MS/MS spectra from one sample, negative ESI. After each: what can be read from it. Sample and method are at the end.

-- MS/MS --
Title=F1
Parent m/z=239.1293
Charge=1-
101.0607: 7 C5H9O2- (loss of C8H10O2)
109.0658: 3
111.0815: 3
139.0399: 3
154.0636: 28 C8H10O3-•
167.1441: 9 C11H19O- (loss of C2O3)
179.1075: 3
182.0589: 3
195.1391: 100 C12H19O2- (loss of CO2)
196.1425: 5
239.1291: 8 C13H19O4- (precursor)
Assignment: Composition C13H19O4-; not identified further. May be an in-source fragment. Eluted at 760 s. Energy setting: 30.

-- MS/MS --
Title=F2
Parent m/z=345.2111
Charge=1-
67.8851: 3
74.9909: 3 C2H3OS-
117.0741: 1 C6H13S-
129.0742: 4 C7H13S-
147.0850: 2 C7H15OS- (loss of C11H18O3)
155.0902: 1 C9H15S- (loss of C9H18O4)
167.1078: 1 C10H15O2- (loss of C8H18O2S)
169.1236: 2 C10H17O2- (loss of C8H16O2S)
171.1030: 3 C9H15O3- (loss of C9H18OS)
193.1228: 1 C12H17O2- (loss of C6H16O2S)
197.1184: 9 C11H17O3- (loss of C7H16OS)
199.1342: 1 C11H19O3- (loss of C7H14OS)
201.0955: 4 C10H17O2S- (loss of C8H16O2)
227.1115: 1 C12H19O2S- (loss of C6H14O2)
293.2118: 2 C18H29O3- (loss of H4OS)
309.1882: 1 C18H29O2S- (loss of 2 H2O)
311.2216: 1 C18H31O4- (loss of H2S)
345.2107: 100 C18H33O4S- (precursor)
Assignment: C18H33O4S-; most likely C18H34O4S as [M-H]-. No structure assigned. Likely class: Fatty Acyls. Eluted at 758 s. Energy setting: 30.

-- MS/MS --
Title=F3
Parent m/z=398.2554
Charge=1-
61.9884: 45
84.0091: 100 C3H2NO2-
183.1395: 3
313.2388: 14 C18H33O4- (loss of C3H3NO2)
314.2425: 1
Assignment: Formula only (level 4): ion C21H36NO6-; adduct uncertain. Eluted at 764 s. Energy setting: 30.

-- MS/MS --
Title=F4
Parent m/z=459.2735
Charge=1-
51.0322: 7
373.2748: 2
391.2857: 74 C24H39O4- (loss of CHNaO2)
392.2889: 7
409.2964: 6
459.2733: 100 C25H40NaO6- (precursor)
Assignment: Composition C25H40NaO6-; not identified further. Another ion of the same compound would help confirm this. Eluted at 755 s. Energy setting: 30.

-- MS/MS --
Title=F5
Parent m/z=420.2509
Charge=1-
61.9884: 2
131.0704: 1
135.0761: 1
366.3630: 1
374.2451: 100 C21H32N3O3- (loss of CH2O2)
375.2481: 7
Assignment: Tentative composition C22H34N3O5-. Eluted at 758 s. Energy setting: 30.

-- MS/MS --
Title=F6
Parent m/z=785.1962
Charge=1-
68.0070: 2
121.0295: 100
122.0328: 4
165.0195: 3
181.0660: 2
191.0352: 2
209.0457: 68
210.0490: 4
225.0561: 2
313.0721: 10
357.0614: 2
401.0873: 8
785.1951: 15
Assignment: No annotation. Eluted at 770 s. Energy setting: 30.

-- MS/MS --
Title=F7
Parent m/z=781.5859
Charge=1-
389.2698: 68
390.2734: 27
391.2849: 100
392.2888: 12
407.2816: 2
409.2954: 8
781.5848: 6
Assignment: Unassigned. Eluted at 757 s. Energy setting: 30.

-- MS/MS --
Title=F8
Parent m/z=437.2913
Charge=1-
373.2755: 1
391.2858: 100 C24H39O4- (loss of CH2O2)
392.2891: 9
409.2962: 6 C24H41O5- (loss of CO)
437.2922: 2 C25H41O6- (precursor)
Assignment: Composition C25H41O6-; not identified further. Likely class: Steroids and steroid derivatives. Eluted at 755 s. Energy setting: 30.

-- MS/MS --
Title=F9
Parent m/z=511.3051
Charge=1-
61.9883: 2
67.9158: 9
67.9206: 4
67.9243: 2
67.9352: 2
67.9388: 2
67.9418: 4
67.9448: 4
67.9477: 2
78.9590: 7 O3P-
152.9958: 24 C3H6O5P-
227.0335: 6 C6H12O7P-
227.2026: 5
283.2646: 100 C18H35O2-
284.2684: 7
493.3120: 2
495.4039: 2
511.3103: 79
Assignment: LPG 18:0, C24H49O9P, [M-H]-; lysophosphatidylglycerol by its class-specific fragments. Eluted at 763 s. Energy setting: 30.

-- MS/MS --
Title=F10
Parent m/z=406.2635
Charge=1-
79.9576: 3
80.9652: 1 HO3S-
106.9808: 3 C2H3O3S-
124.0074: 2 C2H6NO3S-
145.0981: 2
406.2635: 100 C20H40NO5S- (precursor)
Assignment: C20H40NO5S-; most likely C20H41NO5S as [M-H]-. No structure assigned. Likely class: Fatty Acyls. Eluted at 769 s. Energy setting: 30.
Chance of each structure for C20H41NO5S [M-H]-: CCCCCCC(O)CCCCCCCCCCC(=O)NCCS(=O)(=O)O (in silico): 5%; CCCCCCCCC(O)CCCCCCCCC(=O)NCCS(=O)(=O)O (in silico): 3%; CCCCCCCCCC(O)CCCCCCCC(=O)NCCS(=O)(=O)O (in silico): 3%; something else: 89%

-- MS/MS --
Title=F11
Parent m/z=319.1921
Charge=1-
51.0036: 1
121.0296: 1
122.0373: 11 C7H6O2-•
135.0452: 37 C8H7O2- (loss of C11H20O2)
136.0531: 2
149.0610: 3 C9H9O2- (loss of C10H18O2)
150.0684: 2
163.0768: 1
175.0764: 1
183.1392: 5 C11H19O2- (loss of C8H8O2)
275.2009: 1
286.1576: 1
301.1814: 9 C19H25O3- (loss of H2O)
302.1848: 1
319.1919: 100 C19H27O4- (precursor)
Assignment: C19H27O4-; most likely C19H28O4 as [M-H]-. No structure assigned. Eluted at 762 s. Energy setting: 30.
Chance of each structure for C19H28O4 [M-H]-: Cc1cc(O)cc2c1OC(C)(CCCC(C)CCC(=O)O)CC2 (in silico): 12%; 5'-Carboxy-alpha-chromanol, Cc1c(C)c2c(c(C)c1O)CCC(C)(CCCC(C)C(=O)O)O2: 9%; something else: 79%

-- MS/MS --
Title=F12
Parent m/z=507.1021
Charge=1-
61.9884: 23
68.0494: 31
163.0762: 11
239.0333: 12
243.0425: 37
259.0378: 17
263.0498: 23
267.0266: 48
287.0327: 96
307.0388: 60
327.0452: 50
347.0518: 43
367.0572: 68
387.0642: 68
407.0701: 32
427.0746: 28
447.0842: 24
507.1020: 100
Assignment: No annotation. Eluted at 756 s. Energy setting: 30.

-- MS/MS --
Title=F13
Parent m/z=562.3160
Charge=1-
78.9591: 10 O3P-
84.0093: 2
102.9297: 2
152.9958: 5 C3H6O5P-
166.9174: 2
168.0431: 4
200.2101: 2
224.0697: 13 C7H15NO5P-
230.9464: 2
242.0802: 5 C7H17NO6P-
277.1902: 2
277.2175: 99 C18H29O2-
278.2214: 6
502.2944: 100 C25H45NO7P- (loss of C2H4O2)
503.2972: 9
542.7133: 2
Assignment: Level 3: LPC 18:3 | C26H48NO7P | [M+HCOO]-. Eluted at 766 s. Energy setting: 30.

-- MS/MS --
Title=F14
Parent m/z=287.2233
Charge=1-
90.9858: 2
99.0815: 3 C6H11O- (loss of C10H20O3)
127.0763: 2 C7H11O2- (loss of C9H20O2)
129.0917: 2 C7H13O2- (loss of C9H18O2)
141.1288: 2 C9H17O- (loss of C7H14O3)
171.1392: 2 C10H19O2- (loss of C6H12O2)
241.2184: 2
269.2121: 3 C16H29O3- (loss of H2O)
285.2065: 3
287.2231: 100 C16H31O4- (precursor)
Assignment: Composition C16H31O4-; not identified further. Eluted at 756 s. Energy setting: 30.

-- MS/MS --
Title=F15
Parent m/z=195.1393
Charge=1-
66.0520: 1
84.9187: 1
92.9288: 3
109.0655: 3 C7H9O- (loss of C5H10O)
111.0815: 1 C7H11O- (loss of C5H8O)
167.1444: 5 C11H19O- (loss of CO)
179.1076: 2 C11H15O2- (loss of CH4)
195.1391: 100 C12H19O2- (precursor)
Assignment: C12H19O2-; most likely C12H20O2 as [M-H]-. No structure assigned. Eluted at 761 s. Energy setting: 30.

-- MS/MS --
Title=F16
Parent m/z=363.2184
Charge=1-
67.9583: 65
85.9839: 9
99.9258: 15
106.8857: 10
150.0688: 22 C9H10O2-•
162.0684: 94 C10H10O2-•
163.0757: 12 C10H11O2-
177.0919: 100 C11H13O2- (loss of C10H18O3)
185.1182: 62 C10H17O3- (loss of C11H14O2)
202.9295: 15
217.0719: 16
231.7718: 9
243.9669: 11
345.2075: 53 C21H29O4- (loss of H2O)
363.2188: 83 C21H31O5- (precursor)
Assignment: Composition C21H31O5-; not identified further. Eluted at 766 s. Energy setting: 30.

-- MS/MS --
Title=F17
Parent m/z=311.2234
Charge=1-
113.0973: 3 C7H13O- (loss of C11H18O3)
121.1020: 1
125.0973: 1 C8H13O- (loss of C10H18O3)
127.1127: 2 C8H15O- (loss of C10H16O3)
137.0973: 1
139.1129: 15 C9H15O- (loss of C9H16O3)
155.1076: 2 C9H15O2- (loss of C9H16O2)
171.1028: 33 C9H15O3- (loss of C9H16O)
172.1057: 1
185.1186: 3 C10H17O3- (loss of C8H14O)
197.1187: 1
201.1137: 4 C10H17O4- (loss of C8H14)
211.1340: 5 C12H19O3- (loss of C6H12O)
249.2222: 1
275.2016: 3 C18H27O2- (loss of 2 H2O)
293.2126: 23 C18H29O3- (loss of H2O)
294.2158: 2
311.2231: 100 C18H31O4- (precursor)
Assignment: Composition C18H31O4-; not identified further. Eluted at 764 s. Energy setting: 30.

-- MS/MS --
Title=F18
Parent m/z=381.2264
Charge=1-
99.0816: 6 C6H11O-
127.0767: 2
129.0922: 42 C7H13O2-
183.1391: 34 C11H19O2- (loss of C8H15NaO4)
195.1395: 2
223.1316: 9 C11H20NaO3- (loss of C8H14O3)
267.1221: 4 C12H20NaO5- (loss of C7H14O)
277.2170: 3
278.1136: 2
295.2285: 6 C18H31O3- (loss of CH3NaO3)
313.2389: 100 C18H33O4- (loss of CHNaO2)
314.2429: 5
317.2097: 9 C18H30NaO3- (loss of CH2O2 + H2O)
331.1906: 2
335.2209: 63 C18H32NaO4- (loss of CH2O2)
336.2244: 4
379.2101: 3
381.2257: 34 C19H34NaO6- (precursor)
Assignment: Composition C19H34NaO6-; not identified further. Likely class: Fatty Acyls. Another ion of the same compound would help confirm this. Eluted at 765 s. Energy setting: 30.

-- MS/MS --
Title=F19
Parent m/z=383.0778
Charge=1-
67.9719: 2
67.9761: 2
121.0295: 100 C7H5O2-
122.0329: 2
145.0295: 1
147.0453: 2
149.0238: 3
181.0658: 5 C13H9O-
191.0350: 14 C10H7O4- (loss of C10H8O4)
217.0511: 2
223.0768: 1
225.0558: 13 C14H9O3- (loss of C6H6O5)
251.0713: 5 C16H11O3- (loss of C4H4O5)
295.0611: 11 C17H11O5- (loss of C3H4O3)
311.0928: 16 C18H15O5- (loss of C2O3)
313.0719: 22 C17H13O6- (loss of C3H2O2)
339.0875: 18 C19H15O6- (loss of CO2)
383.0774: 91 C20H15O8- (precursor)
Assignment: C20H15O8-; most likely C20H16O8 as [M-H]-. No structure assigned. Eluted at 760 s. Energy setting: 30.
Chance of each structure for C20H16O8 [M-H]-: O=C1OCCOC(=O)c2ccc(cc2)C(=O)OCCOC(=O)c2ccc1cc2: 34%; O=C1OCCOC(=O)c2ccccc2C(=O)OCCOC(=O)c2ccccc21: 15%; O=C1OCCOC(=O)c2cccc(c2)C(=O)OCCOC(=O)c2cccc1c2: 9%; something else: 42%

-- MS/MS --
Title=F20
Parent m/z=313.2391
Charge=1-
58.0060: 1
99.0815: 6 C6H11O-
121.0294: 5
129.0922: 12 C7H13O2- (loss of C11H20O2)
171.1033: 1
183.1392: 20 C11H19O2- (loss of C7H14O2)
184.1421: 1
185.1183: 2
195.1391: 3 C12H19O2- (loss of C6H14O2)
213.1501: 1
277.2176: 3 C18H29O2- (loss of 2 H2O)
295.2274: 6 C18H31O3- (loss of H2O)
298.2704: 1
311.2246: 1
313.2388: 100 C18H33O4- (precursor)
Assignment: FA 18:1;O2, C18H34O4, [M-H]- (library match). Compound class: fatty acid. Eluted at 757 s. Energy setting: 30.

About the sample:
Instrument: Thermo Scientific Q Exactive Plus
MassIVE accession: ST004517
